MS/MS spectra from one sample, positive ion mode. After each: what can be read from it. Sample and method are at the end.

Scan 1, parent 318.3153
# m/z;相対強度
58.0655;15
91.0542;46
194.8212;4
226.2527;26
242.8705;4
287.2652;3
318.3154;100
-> Composition C22H40N+; not identified further. Likely class: Benzene and substituted derivatives. It comes off at 6.7 min.
Peaks: 318.3154: precursor | 226.2527: C15H32N+ (C7H8 lost) | 91.0542: C7H7+ | 58.0655: C3H8N+

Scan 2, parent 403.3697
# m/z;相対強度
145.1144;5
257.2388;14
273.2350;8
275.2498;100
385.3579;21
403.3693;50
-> Composition C24H52O2P+; not identified further. Likely class: Fatty Acyls. It comes off at 8.7 min.

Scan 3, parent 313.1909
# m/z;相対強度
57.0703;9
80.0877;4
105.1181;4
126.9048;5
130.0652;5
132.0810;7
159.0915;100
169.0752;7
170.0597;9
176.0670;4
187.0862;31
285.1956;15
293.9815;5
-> Composition C19H25N2O2+; not identified further. Likely class: Carboxylic acids and derivatives. It comes off at 5.1 min.
Peaks: 285.1956: C18H25N2O+ (CO lost) | 187.0862: C11H11N2O+ | 170.0597: C11H8NO+ | 169.0752: C11H9N2+ | 159.0915: C10H11N2+ | 132.0810: C9H10N+ | 130.0652: C9H8N+ | 57.0703: C4H9+

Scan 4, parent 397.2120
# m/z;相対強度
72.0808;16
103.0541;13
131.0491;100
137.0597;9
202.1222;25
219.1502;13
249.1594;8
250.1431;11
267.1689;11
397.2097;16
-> Ion C23H29N2O4+, likely [M+H]+ of C23H28N2O4; structure open. Likely class: Cinnamic acids and derivatives. It comes off at 4.2 min.
Structure candidates for C23H28N2O4 [M+H]+, most likely first: COc1cc(CCC(=O)NCCCCNC(=O)C=Cc2ccccc2)ccc1O (in silico), p=0.20 | something else, p=0.80
Peaks: 397.2097: precursor | 250.1431: C14H20NO3+ | 249.1594: C14H21N2O2+ | 202.1222: C13H16NO+ | 137.0597: C8H9O2+ | 131.0491: C9H7O+ | 103.0541: C8H7+ | 72.0808: C4H10N+

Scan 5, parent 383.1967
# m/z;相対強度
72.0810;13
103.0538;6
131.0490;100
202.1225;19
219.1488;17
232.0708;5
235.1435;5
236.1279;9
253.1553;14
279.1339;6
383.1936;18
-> Ion C22H27N2O4+, likely [M+H]+ of C22H26N2O4; structure open. Likely class: Cinnamic acids and derivatives. It comes off at 3.9 min.
Structure candidates for C22H26N2O4 [M+H]+, most likely first: O=C(C=Cc1ccccc1)NCCCCNC(=O)CCc1ccc(O)c(O)c1 (in silico), p=0.19 | something else, p=0.81
Peaks: 383.1936: precursor | 279.1339: C14H19N2O4+ | 253.1553: C13H21N2O3+ | 236.1279: C13H18NO3+ | 235.1435: C13H19N2O2+ | 219.1488: C13H19N2O+ | 202.1225: C13H16NO+ | 131.0490: C9H7O+ | 103.0538: C8H7+ | 72.0810: C4H10N+

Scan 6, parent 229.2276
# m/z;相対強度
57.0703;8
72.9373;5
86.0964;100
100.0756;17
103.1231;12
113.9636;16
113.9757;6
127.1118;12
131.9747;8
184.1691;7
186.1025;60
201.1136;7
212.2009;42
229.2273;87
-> Ion C13H29N2O+, likely [M+H]+ of C13H28N2O; structure open. Likely class: Carboximidic acids and derivatives. It comes off at 3.6 min.
Peaks: 229.2273: precursor | 212.2009: C13H26NO+ (NH3 lost) | 184.1691: C11H22NO+ (C2H7N lost) | 127.1118: C8H15O+ | 103.1231: C5H15N2+ | 100.0756: C5H10NO+ | 86.0964: C5H12N+ | 57.0703: C4H9+

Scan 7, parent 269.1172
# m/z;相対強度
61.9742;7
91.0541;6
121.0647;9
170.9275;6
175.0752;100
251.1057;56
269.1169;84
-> Composition C17H17O3+; not identified further. It comes off at 4.1 min.
Structure candidates, most likely first: Diphenolic acid, CC(CCC(=O)O)(c1ccc(O)cc1)c1ccc(O)cc1 as [M+H-H2O]+, p=0.29 | CC(=O)C(=Cc1ccc(O)cc1)Cc1ccc(O)cc1 as [M+H]+, p=0.06 | something else, p=0.65
Peaks: 269.1169: precursor | 251.1057: C17H15O2+ (H2O lost) | 175.0752: C11H11O2+ (C6H6O lost) | 121.0647: C8H9O+ | 91.0541: C7H7+

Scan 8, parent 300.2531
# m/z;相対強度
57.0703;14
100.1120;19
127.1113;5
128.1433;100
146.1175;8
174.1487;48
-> Ion C17H34NO3+, likely [M+H]+ of C17H33NO3; structure open. Likely class: Carboxylic acids and derivatives. It comes off at 6.5 min.
Structure candidates for C17H33NO3 [M+H]+, most likely first: CCCCCCCC(=O)NC(CCCCCCC)C(=O)O (in silico), p=0.23 | something else, p=0.77
Peaks: 174.1487: C9H20NO2+ | 146.1175: C7H16NO2+ | 128.1433: C8H18N+ | 127.1113: C8H15O+ | 100.1120: C6H14N+ | 57.0703: C4H9+

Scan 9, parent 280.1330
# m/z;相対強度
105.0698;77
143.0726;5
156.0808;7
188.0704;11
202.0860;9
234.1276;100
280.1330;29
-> Ion C18H18NO2+, likely [M+H]+ of C18H17NO2; structure open. It comes off at 5.9 min.
Peaks: 280.1330: precursor | 234.1276: C17H16N+ (CH2O2 lost) | 202.0860: C12H12NO2+ (C6H6 lost) | 188.0704: C11H10NO2+ (C7H8 lost) | 156.0808: C11H10N+ | 105.0698: C8H9+

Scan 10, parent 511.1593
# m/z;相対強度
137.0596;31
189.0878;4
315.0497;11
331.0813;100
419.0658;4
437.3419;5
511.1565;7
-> Ion C27H27O10+, likely [M+H]+ of C27H26O10; structure open. Likely class: Flavonoids. It comes off at 4.9 min.
Structure candidates for C27H26O10 [M+H]+, most likely first: COc1cc(CC(CO)Oc2c(OC)cc(-c3cc(=O)c4c(O)cc(O)cc4o3)cc2OC)ccc1O, p=0.16 | something else, p=0.84
Peaks: 511.1565: precursor | 331.0813: C17H15O7+ | 315.0497: C16H11O7+ | 137.0596: C8H9O2+

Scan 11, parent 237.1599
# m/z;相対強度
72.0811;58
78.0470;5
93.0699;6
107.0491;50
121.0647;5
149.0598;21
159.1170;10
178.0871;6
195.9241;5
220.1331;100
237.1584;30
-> Ion C13H21N2O2+, likely [M+H]+ of C13H20N2O2; structure open. Likely class: Benzene and substituted derivatives. It comes off at 4.0 min.
Structure candidates for C13H20N2O2 [M+H]+, most likely first: N-(4-aminobutyl)-3-(2-hydroxyphenyl)propanamide, NCCCCNC(=O)CCc1ccccc1O, p=0.10 | N-(4-aminobutyl)-3-(4-hydroxyphenyl)propanimidic acid, NCCCCNC(=O)CCc1ccc(O)cc1, p=0.08 | NCCCCNC(=O)CCc1cccc(O)c1 (in silico), p=0.03 | something else, p=0.79
Peaks: 237.1584: precursor | 220.1331: C13H18NO2+ (NH3 lost) | 178.0871: C10H12NO2+ (C3H9N lost) | 159.1170: C12H15+ (CH6N2O2 lost) | 149.0598: C9H9O2+ (C4H12N2 lost) | 121.0647: C8H9O+ | 107.0491: C7H7O+ | 93.0699: C7H9+ | 72.0811: C4H10N+

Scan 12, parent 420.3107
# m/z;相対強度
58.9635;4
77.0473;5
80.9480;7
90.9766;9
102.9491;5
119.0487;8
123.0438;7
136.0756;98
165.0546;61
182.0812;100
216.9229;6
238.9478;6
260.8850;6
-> Putatively Tyr-C16:0 (C25H41NO4, [M+H]+): CCCCCCCCCCCCCCCC(=O)NC(Cc1ccc(O)cc1)C(=O)O Chain, branch and double-bond positions are not determined. Class: Organic acids and derivatives > Carboxylic acids and derivatives. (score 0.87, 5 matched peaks). It comes off at 7.4 min.
Peaks: 182.0812: C9H12NO3+ | 165.0546: C9H9O3+ | 136.0756: C8H10NO+ | 123.0438: C7H7O2+ | 119.0487: C8H7O+

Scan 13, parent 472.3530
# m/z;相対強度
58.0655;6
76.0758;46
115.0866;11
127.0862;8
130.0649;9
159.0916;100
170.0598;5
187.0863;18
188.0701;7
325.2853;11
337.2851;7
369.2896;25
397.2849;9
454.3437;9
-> Ion C28H46N3O3+, likely [M+H]+ of C28H45N3O3; structure open. Likely class: Carboxylic acids and derivatives. It comes off at 7.1 min.
Peaks: 454.3437: C28H44N3O2+ (H2O lost) | 397.2849: C25H37N2O2+ (C3H9NO lost) | 369.2896: C24H37N2O+ | 337.2851: C20H37N2O2+ | 325.2853: C19H37N2O2+ | 188.0701: C11H10NO2+ | 187.0863: C11H11N2O+ | 170.0598: C11H8NO+ | 159.0916: C10H11N2+ | 130.0649: C9H8N+ | 127.0862: C6H11N2O+ | 115.0866: C5H11N2O+ | 76.0758: C3H10NO+ | 58.0655: C3H8N+

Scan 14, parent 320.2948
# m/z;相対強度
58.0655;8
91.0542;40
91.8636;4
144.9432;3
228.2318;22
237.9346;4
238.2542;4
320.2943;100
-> Ion C21H38NO+, likely [M]+ of C21H38NO; structure open. Likely class: Benzene and substituted derivatives. It comes off at 4.5 min.
Structure candidates for C21H38NO [M]+, most likely first: benzyl-(12-hydroxydodecyl)-dimethylazanium, C[N+](C)(CCCCCCCCCCCCO)Cc1ccccc1, p=0.48 | benzyl-(2-hydroxydodecyl)-dimethylazanium, CCCCCCCCCCC(O)C[N+](C)(C)Cc1ccccc1, p=0.12 | benzyl-(11-hydroxydodecyl)-dimethylazanium, CC(O)CCCCCCCCCC[N+](C)(C)Cc1ccccc1, p=0.10 | something else, p=0.30
Peaks: 320.2943: precursor | 228.2318: C14H30NO+ (C7H8 lost) | 91.0542: C7H7+ | 58.0655: C3H8N+

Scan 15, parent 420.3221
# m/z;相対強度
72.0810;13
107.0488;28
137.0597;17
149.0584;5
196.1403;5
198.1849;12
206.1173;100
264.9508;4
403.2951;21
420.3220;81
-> Best ion formula, uncertain: C24H42N3O3+. It comes off at 4.1 min.
Peaks: 420.3220: precursor | 403.2951: C24H39N2O3+ (NH3 lost) | 206.1173: C12H16NO2+ | 198.1849: C12H24NO+ | 137.0597: C8H9O2+ | 107.0488: C7H7O+ | 72.0810: C4H10N+

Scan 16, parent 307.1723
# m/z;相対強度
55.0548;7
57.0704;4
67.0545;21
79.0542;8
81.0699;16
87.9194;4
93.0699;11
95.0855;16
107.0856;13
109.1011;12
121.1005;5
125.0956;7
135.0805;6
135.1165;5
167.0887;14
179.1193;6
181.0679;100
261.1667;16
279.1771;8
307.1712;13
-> Composition C18H27O2S+; not identified further. Likely class: Organooxygen compounds. It comes off at 6.8 min.
Peaks: 307.1712: precursor | 279.1771: C17H27OS+ (CO lost) | 261.1667: C17H25S+ (CH2O2 lost) | 181.0679: C10H13OS+ | 167.0887: C10H15S+ | 135.1165: C10H15+ | 135.0805: C9H11O+ | 125.0956: C8H13O+ | 121.1005: C9H13+ | 109.1011: C8H13+ | 107.0856: C8H11+ | 95.0855: C7H11+ | 93.0699: C7H9+ | 81.0699: C6H9+ | 79.0542: C6H7+ | 67.0545: C5H7+ | 57.0704: C4H9+ | 55.0548: C4H7+

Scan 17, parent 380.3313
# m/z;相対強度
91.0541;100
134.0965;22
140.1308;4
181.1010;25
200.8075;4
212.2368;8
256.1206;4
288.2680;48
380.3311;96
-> Composition C27H42N+; not identified further. Likely class: Benzene and substituted derivatives. It comes off at 7.1 min.
Peaks: 380.3311: precursor | 288.2680: C20H34N+ (C7H8 lost) | 212.2368: C14H30N+ | 181.1010: C14H13+ | 134.0965: C9H12N+ | 91.0541: C7H7+

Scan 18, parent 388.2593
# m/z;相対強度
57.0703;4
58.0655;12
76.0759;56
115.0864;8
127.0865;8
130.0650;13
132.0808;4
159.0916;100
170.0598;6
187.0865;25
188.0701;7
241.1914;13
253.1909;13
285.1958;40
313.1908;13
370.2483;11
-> Ion C22H34N3O3+, likely [M+H]+ of C22H33N3O3; structure open. Likely class: Carboxylic acids and derivatives. It comes off at 5.0 min.
Peaks: 370.2483: C22H32N3O2+ (H2O lost) | 313.1908: C19H25N2O2+ (C3H9NO lost) | 285.1958: C18H25N2O+ | 253.1909: C14H25N2O2+ | 241.1914: C13H25N2O2+ | 188.0701: C11H10NO2+ | 187.0865: C11H11N2O+ | 170.0598: C11H8NO+ | 159.0916: C10H11N2+ | 132.0808: C9H10N+ | 130.0650: C9H8N+ | 127.0865: C6H11N2O+ | 115.0864: C5H11N2O+ | 76.0759: C3H10NO+ | 58.0655: C3H8N+ | 57.0703: C4H9+

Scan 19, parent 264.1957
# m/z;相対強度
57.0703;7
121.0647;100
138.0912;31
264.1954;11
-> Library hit: CCCCCCCC(=O)NCCc1ccc(O)cc1; C16H25NO2; [M+H]+. It comes off at 5.1 min.
Peaks: 264.1954: precursor | 138.0912: C8H12NO+ | 121.0647: C8H9O+ | 57.0703: C4H9+

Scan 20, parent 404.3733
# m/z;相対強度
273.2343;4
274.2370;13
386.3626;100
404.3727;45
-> Best ion formula, uncertain: C23H50NO4+. It comes off at 8.1 min.
Peaks: 404.3727: precursor | 386.3626: C23H48NO3+ (H2O lost) | 274.2370: C15H32NO3+

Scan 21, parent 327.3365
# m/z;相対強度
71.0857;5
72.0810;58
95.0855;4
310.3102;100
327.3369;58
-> [M+H]+ of palmitoylputrescine (C20H42N2O); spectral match. C(CCCCCCC)CCCCCCCC(=O)NCCCCN The spectrum does not place double bonds or branches. Compound class: Lipids and lipid-like molecules / Fatty Acyls. It comes off at 6.3 min.
Peaks: 327.3369: precursor | 310.3102: C20H40NO+ (NH3 lost) | 95.0855: C7H11+ | 72.0810: C4H10N+ | 71.0857: C5H11+

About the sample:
Source given for the study: environmental samples
MS platform: Q Exactive
This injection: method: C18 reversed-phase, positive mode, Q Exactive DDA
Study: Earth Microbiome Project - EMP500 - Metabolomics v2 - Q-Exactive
